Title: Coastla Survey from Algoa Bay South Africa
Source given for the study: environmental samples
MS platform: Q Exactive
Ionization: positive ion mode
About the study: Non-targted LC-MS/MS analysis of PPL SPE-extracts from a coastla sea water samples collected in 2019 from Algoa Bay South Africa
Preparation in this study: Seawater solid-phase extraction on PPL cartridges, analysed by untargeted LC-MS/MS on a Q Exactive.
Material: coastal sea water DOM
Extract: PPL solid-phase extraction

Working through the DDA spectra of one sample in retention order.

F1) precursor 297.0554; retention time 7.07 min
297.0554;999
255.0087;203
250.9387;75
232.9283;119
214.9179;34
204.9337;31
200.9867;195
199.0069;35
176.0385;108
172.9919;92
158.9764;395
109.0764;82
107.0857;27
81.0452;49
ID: C14H14Cl2N2O, [M+H]+: imazalil or an isomer (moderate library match). c1(C(Cn2ccnc2)OCC=C)ccc(Cl)cc1Cl.
Fragment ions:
- 81.0452 C4H5N2+
- 109.0764 C6H9N2+
- 158.9764 C7H5Cl2+
- 172.9919 C8H7Cl2+
- 176.0385 C11H9Cl+•
- 200.9867 C9H7Cl2O+ (loss of C5H8N2)
- 255.0087 C11H9Cl2N2O+ (loss of C3H6)
- 297.0554 precursor

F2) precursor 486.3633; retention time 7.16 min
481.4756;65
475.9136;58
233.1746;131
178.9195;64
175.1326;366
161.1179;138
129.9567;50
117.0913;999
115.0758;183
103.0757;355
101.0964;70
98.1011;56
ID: Likely formula C23H48O9 ([M+NH4]+, ion C23H52NO9+). Confidence 0.98.
Ranked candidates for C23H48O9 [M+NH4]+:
- CC(O)COC(C)COC(C)COC(C)COC(C)COC(C)COC(C)COCCO (in silico) 9%
- CC(CO)OCC(C)OCC(C)OCC(C)OCC(C)OCC(C)OCC(C)OCCO (in silico) 6%
- none of these 85%
Fragment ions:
- 101.0964 C6H13O+
- 103.0757 C5H11O2+
- 115.0758 C6H11O2+
- 117.0913 C6H13O2+
- 161.1179 C8H17O3+
- 175.1326 C9H19O3+
- 233.1746 C12H25O4+

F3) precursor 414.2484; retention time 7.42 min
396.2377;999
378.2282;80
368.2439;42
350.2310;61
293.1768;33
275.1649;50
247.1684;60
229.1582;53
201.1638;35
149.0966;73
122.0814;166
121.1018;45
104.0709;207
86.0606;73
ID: Best ion formula, uncertain: C21H36NO7+. Confidence 0.85.
Ranked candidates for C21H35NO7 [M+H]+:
- OCC1NC(C(O)CCCCCCC(O)C(O)c2ccccc2)C(O)C(O)C1O 14%
- OCC1NC(CCCCCCC(O)C(O)Cc2ccc(O)cc2)C(O)C(O)C1O 12%
- none of these 74%
Fragment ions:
- 86.0606 C4H8NO+
- 104.0709 C4H10NO2+
- 121.1018 C9H13+
- 122.0814 C4H12NO3+
- 149.0966 C10H13O+
- 368.2439 C20H34NO5+ (loss of CH2O2)
- 378.2282 C21H32NO5+ (loss of 2 H2O)
- 396.2377 C21H34NO6+ (loss of H2O)
